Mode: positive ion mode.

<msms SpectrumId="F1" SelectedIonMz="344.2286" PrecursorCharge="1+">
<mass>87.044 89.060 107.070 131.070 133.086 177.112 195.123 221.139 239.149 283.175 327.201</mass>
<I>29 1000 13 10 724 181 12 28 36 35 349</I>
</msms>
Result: [M+NH4]+ of C14H30O8: heptaethylene glycol, OCCOCCOCCOCCOCCOCCOCCO. Likely class: Organooxygen compounds. RT = 193 s.
Chance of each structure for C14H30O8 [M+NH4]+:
- heptaethylene glycol, OCCOCCOCCOCCOCCOCCOCCO: 96%
- none of these: 4%

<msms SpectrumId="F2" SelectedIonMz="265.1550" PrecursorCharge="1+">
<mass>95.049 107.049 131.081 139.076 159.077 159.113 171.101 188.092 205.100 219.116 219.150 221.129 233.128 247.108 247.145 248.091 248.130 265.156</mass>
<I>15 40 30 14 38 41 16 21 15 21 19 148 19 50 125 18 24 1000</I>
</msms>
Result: Composition C14H21N2O3+; not identified further. RT = 155 s

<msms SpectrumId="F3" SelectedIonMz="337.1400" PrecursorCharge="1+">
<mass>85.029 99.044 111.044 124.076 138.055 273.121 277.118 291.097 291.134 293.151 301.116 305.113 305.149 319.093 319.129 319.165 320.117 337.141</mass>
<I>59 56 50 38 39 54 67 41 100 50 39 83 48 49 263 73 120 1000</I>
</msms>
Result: Composition C16H21N2O6+; not identified further. RT = 148 s

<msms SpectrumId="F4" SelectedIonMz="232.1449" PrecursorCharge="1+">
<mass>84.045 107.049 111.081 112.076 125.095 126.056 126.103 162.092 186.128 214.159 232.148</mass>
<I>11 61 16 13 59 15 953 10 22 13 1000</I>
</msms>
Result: Unassigned. RT = 166 s

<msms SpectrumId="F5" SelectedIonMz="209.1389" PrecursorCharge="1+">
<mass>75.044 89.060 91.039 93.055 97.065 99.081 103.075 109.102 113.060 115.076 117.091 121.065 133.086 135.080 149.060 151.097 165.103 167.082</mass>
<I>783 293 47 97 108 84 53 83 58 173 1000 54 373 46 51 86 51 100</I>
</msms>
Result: Unassigned. RT = 146 s

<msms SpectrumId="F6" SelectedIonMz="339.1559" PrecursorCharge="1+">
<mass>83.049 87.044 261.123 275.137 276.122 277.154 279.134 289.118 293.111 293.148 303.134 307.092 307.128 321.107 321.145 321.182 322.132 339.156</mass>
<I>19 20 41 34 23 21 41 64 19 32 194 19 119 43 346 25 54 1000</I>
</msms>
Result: Composition C16H23N2O6+; not identified further. RT = 185 s.
Chance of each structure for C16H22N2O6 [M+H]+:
- Pyriferine b, C=C1CCC(OC)C(=O)C1=C(O)C1(C)NC(=O)CCC(N)C(=O)O1: 13%
- none of these: 87%

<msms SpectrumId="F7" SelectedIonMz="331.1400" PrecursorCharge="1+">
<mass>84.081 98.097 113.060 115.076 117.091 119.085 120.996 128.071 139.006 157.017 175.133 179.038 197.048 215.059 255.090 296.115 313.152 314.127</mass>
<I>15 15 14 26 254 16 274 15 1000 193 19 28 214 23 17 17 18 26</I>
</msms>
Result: No confident match or formula. RT = 175 s

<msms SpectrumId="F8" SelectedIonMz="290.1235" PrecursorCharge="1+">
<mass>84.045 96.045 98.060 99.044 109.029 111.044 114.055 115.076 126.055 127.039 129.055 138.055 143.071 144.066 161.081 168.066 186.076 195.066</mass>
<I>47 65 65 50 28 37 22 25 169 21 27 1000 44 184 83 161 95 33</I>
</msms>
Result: Composition C12H20NO7+; not identified further. Likely class: Organooxygen compounds. RT = 150 s

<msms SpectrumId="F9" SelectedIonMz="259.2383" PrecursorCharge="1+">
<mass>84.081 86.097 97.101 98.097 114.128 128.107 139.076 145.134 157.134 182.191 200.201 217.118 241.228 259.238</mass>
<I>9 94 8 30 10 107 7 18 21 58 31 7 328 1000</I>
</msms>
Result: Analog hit: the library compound | CC(=O)NCCCCCNC(C)CO | [M+H]+ | delta +56.0626 | +C4H8. So [M+H]+ of C14H30N2O2. RT = 161 s

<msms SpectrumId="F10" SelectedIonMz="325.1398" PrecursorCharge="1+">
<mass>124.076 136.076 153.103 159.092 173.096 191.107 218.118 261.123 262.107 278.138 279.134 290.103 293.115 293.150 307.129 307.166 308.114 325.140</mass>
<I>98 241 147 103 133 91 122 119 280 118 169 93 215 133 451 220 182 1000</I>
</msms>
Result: Composition C15H21N2O6+; not identified further. RT = 187 s

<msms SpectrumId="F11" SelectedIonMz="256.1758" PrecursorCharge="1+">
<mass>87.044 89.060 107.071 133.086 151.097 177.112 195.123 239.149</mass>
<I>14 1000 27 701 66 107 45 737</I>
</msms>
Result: [M+NH4]+ of C10H22O6: pentaethylene glycol, OCCOCCOCCOCCOCCO. Likely class: Organooxygen compounds. RT = 137 s.
Chance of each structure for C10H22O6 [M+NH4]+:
- pentaethylene glycol, OCCOCCOCCOCCOCCO: 91%
- none of these: 9%

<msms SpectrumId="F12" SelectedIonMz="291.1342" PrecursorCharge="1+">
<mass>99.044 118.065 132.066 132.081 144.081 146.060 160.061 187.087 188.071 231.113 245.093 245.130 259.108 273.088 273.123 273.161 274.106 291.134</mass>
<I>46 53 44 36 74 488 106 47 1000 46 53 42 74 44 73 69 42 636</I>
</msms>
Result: Composition C15H19N2O4+; not identified further. RT = 191 s

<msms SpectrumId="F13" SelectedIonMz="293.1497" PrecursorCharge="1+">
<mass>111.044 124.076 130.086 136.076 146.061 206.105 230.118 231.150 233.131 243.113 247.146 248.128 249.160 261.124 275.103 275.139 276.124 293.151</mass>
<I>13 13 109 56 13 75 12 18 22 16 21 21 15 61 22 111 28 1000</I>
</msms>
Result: Composition C15H21N2O4+; not identified further. RT = 191 s

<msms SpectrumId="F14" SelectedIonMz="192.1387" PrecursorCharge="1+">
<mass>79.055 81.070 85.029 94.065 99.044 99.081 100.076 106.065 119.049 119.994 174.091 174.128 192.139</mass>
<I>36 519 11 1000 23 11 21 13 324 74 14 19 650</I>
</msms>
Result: Composition C12H18NO+; not identified further. RT = 139 s

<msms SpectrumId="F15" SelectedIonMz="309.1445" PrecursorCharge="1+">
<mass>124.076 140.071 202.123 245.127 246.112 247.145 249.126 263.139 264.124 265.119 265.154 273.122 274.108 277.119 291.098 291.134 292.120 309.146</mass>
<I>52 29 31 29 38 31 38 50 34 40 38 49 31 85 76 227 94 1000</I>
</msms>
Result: Composition C15H21N2O5+; not identified further. RT = 164 s

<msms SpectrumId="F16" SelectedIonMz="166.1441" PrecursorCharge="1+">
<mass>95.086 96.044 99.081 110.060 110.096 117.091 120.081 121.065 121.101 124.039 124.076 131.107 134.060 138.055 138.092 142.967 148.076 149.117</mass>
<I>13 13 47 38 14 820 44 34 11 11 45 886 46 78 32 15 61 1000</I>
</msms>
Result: Likely formula C7H16O3 ([M+NH4]+, ion C7H20NO3+). RT = 189 s

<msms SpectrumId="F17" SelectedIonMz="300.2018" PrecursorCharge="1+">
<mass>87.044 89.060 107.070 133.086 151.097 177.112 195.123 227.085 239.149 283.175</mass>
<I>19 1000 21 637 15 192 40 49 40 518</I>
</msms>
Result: [M+NH4]+ of C12H26O7: Hexaethylene glycol, OCCOCCOCCOCCOCCOCCO. Likely class: Organooxygen compounds. RT = 168 s.
Chance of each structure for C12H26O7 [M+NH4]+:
- Hexaethylene glycol, OCCOCCOCCOCCOCCOCCO: 95%
- none of these: 5%

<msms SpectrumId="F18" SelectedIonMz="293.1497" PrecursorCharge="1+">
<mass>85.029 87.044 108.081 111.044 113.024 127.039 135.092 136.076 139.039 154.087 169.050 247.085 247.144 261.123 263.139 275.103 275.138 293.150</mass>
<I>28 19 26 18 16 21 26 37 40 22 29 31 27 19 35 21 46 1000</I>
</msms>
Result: Composition C15H21N2O4+; not identified further. RT = 143 s

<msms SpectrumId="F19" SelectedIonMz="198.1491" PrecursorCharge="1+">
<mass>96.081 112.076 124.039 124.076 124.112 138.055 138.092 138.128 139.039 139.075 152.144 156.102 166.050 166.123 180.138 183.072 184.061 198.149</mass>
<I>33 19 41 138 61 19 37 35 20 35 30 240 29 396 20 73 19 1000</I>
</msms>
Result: Composition C11H20NO2+; not identified further. RT = 159 s

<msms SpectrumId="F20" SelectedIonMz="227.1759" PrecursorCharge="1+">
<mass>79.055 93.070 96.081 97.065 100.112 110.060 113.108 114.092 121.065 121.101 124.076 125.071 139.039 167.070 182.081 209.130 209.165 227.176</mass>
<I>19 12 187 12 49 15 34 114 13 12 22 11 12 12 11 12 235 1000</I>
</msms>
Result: Composition C12H23N2O2+; not identified further. RT = 148 s

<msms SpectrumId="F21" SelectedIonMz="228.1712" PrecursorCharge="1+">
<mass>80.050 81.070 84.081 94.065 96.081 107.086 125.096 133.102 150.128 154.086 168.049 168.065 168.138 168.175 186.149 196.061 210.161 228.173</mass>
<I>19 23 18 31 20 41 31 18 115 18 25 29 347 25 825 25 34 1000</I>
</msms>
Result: No confident match or formula. RT = 160 s

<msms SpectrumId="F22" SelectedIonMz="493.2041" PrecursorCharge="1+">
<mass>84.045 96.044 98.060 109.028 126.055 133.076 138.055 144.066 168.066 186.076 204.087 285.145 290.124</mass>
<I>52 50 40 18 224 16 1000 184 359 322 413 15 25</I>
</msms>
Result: Composition C20H33N2O12+; not identified further. Likely class: Organooxygen compounds. RT = 152 s

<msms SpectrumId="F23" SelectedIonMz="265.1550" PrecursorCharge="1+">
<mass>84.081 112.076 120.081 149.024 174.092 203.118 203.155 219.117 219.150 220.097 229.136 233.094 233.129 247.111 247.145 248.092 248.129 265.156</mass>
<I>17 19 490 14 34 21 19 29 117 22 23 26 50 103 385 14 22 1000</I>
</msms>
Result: Likely formula C14H20N2O3 ([M+H]+, ion C14H21N2O3+). Likely class: Carboxylic acids and derivatives. RT = 178 s

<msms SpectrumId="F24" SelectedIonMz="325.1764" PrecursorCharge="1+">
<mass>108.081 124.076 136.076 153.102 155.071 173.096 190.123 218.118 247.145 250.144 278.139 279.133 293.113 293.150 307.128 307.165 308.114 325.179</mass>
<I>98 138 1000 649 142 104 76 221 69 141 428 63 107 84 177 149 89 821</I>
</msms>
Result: Unknown. RT = 181 s

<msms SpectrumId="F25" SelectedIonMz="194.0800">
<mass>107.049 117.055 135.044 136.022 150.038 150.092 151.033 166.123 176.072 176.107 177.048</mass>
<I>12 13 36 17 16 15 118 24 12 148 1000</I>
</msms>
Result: Not annotated. RT = 179 s

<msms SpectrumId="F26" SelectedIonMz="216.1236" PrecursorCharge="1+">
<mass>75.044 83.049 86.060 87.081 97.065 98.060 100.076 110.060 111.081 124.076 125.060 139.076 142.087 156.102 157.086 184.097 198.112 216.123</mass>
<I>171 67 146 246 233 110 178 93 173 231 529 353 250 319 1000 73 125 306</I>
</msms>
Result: Composition C10H18NO4+; not identified further. RT = 159 s

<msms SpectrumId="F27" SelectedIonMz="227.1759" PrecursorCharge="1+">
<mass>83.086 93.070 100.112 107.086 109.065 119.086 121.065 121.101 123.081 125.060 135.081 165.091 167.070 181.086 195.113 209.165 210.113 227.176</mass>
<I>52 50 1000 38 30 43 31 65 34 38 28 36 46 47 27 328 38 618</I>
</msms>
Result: Ion formula probably C12H23N2O2+. RT = 177 s

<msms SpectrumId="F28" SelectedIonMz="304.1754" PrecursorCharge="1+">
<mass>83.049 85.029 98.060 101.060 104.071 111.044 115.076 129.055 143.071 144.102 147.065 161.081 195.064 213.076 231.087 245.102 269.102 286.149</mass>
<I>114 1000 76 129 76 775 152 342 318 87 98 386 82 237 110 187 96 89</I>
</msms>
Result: Fragments are those of a acylcarnitine. Mass fits CAR 7:1;O2, C14H25NO6, as [M+H]+. RT = 185 s

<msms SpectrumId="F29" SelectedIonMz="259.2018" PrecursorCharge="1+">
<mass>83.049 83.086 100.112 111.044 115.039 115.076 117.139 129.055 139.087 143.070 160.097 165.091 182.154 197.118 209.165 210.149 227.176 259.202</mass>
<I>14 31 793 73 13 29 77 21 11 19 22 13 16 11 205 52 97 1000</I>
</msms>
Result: Likely formula C13H26N2O3 ([M+H]+, ion C13H27N2O3+). Likely class: Fatty Acyls. RT = 188 s.
Chance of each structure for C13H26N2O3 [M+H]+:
- methyl 6-(6-aminohexylamino)-6-oxohexanoate, COC(=O)CCCCC(=O)NCCCCCCN: 45%
- 7-(6-aminohexylamino)-7-oxoheptanoic acid, NCCCCCCNC(=O)CCCCCC(=O)O: 18%
- none of these: 37%

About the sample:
Source given for the study: environmental samples
Mass spectrometer: Q Exactive
Material: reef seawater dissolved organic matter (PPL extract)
Setting: coral reef, Moorea
Extract: solid-phase extraction (PPL)
Title: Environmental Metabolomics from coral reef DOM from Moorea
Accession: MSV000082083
